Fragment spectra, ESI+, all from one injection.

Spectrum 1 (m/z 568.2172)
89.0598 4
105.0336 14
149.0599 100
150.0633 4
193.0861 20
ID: Likely formula C30H30O10 ([M+NH4]+, ion C30H34NO10+). (p = 0.99). RT = 389 s.
Possible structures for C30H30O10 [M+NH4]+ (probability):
O=C(OCCOCCOC(=O)c1ccccc1C(=O)OCCOCCOC(=O)c1ccccc1)c1ccccc1 (in silico): 19%
other: 81%
Peaks:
105.0336 = C7H5O+
149.0599 = C9H9O2+
193.0861 = C11H13O3+

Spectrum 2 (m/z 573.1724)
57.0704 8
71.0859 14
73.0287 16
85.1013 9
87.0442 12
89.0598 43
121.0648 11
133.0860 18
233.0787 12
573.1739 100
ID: Likely formula C30H30O10 ([M+Na]+, ion C30H30NaO10+). This ion alone may not settle the call. (p = 0.92). RT = 389 s.
Peaks:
57.0704 = C4H9+
71.0859 = C5H11+
73.0287 = C3H5O2+
85.1013 = C6H13+
87.0442 = C4H7O2+
89.0598 = C4H9O2+
121.0648 = C8H9O+
133.0860 = C6H13O3+
233.0787 = C11H14NaO4+
573.1739 = C30H30NaO10+ (precursor)

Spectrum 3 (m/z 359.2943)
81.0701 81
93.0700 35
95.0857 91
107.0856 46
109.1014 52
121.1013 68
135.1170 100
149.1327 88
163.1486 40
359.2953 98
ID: [M+H-H2O]+, C24H40O3, CC(CCC(=O)O)C1CCC2C3CCC4CC(O)CCC4(C)C3CCC12C, Lithocholic acid [level 2]. RT = 405 s.
Peaks:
81.0701 = C6H9+
93.0700 = C7H9+
95.0857 = C7H11+
107.0856 = C8H11+
109.1014 = C8H13+
121.1013 = C9H13+
135.1170 = C10H15+
149.1327 = C11H17+
163.1486 = C12H19+
359.2953 = C24H39O2+ (precursor)

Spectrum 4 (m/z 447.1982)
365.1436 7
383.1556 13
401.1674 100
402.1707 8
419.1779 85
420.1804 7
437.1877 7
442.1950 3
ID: Not annotated. RT = 389 s

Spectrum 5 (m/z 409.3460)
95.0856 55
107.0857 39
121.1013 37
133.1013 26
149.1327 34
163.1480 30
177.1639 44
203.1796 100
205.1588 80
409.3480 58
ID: Ion formula C29H45O+; adduct and structure open. (p = 0.99). RT = 389 s.
Possible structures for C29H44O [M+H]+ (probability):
24-Norursa-3,12-dien-11-one, CC1=CCCC2(C)C1CCC1(C)C2C(=O)C=C2C3C(C)C(C)CCC3(C)CCC21C: 17%
CC1(C)CCC2=C(C1)C1=CCC3C4(C)CCC(=O)C(C)(C)C4CCC3(C)C1(C)CC2 (in silico): 3%
other: 80%
Peaks:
95.0856 = C7H11+
107.0857 = C8H11+
121.1013 = C9H13+
133.1013 = C10H13+
149.1327 = C11H17+
163.1480 = C12H19+
177.1639 = C13H21+
203.1796 = C15H23+
205.1588 = C14H21O+
409.3480 = C29H45O+ (precursor)

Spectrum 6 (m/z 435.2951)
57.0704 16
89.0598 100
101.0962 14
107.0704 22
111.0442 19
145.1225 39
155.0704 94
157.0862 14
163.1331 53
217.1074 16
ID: Neutral formula C22H42O8 ([M+H]+); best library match Bis[2-(2-butoxyethoxy)ethyl] hexandioate, SMILES CCCCOCCOCCOC(=O)CCCCC(=O)OCCOCCOCCCC. RT = 386 s.
Peaks:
57.0704 = C4H9+ (*CCCC)
89.0598 = C4H9O2+
101.0962 = C6H13O+ (*CCOCCCC)
107.0704 = C4H11O3+
111.0442 = C6H7O2+
145.1225 = C8H17O2+ (*CCOCCOCCCC)
155.0704 = C8H11O3+
157.0862 = C8H13O3+
163.1331 = C8H19O3+ (*OCCOCCOCCCC)
217.1074 = C10H17O5+

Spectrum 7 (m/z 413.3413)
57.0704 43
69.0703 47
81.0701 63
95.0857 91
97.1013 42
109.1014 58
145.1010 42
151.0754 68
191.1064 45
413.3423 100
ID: Level 4: C28H45O2+. RT = 409 s.
Peaks:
57.0704 = C4H9+
69.0703 = C5H9+
81.0701 = C6H9+
95.0857 = C7H11+
97.1013 = C7H13+
109.1014 = C8H13+
145.1010 = C11H13+
151.0754 = C9H11O2+
191.1064 = C12H15O2+
413.3423 = C28H45O2+ (precursor)

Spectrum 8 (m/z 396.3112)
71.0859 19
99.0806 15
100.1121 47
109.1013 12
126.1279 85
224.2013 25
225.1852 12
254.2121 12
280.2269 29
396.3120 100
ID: Ion formula C23H42NO4+; adduct and structure open. (p = 0.97). RT = 405 s.
Peaks:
71.0859 = C5H11+
99.0806 = C6H11O+
100.1121 = C6H14N+
109.1013 = C8H13+
126.1279 = C8H16N+
224.2013 = C14H26NO+
225.1852 = C14H25O2+
254.2121 = C15H28NO2+
280.2269 = C17H30NO2+
396.3120 = C23H42NO4+ (precursor)

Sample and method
Species: Homo sapiens
Acquired on: Q Exactive
Preparation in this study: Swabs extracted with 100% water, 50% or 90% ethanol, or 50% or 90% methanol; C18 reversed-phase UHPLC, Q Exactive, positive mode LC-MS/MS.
Extract: 50% ethanol
Method: C18 RP-UHPLC Q Exactive positive
Material: feces
Swab type: S3
Project: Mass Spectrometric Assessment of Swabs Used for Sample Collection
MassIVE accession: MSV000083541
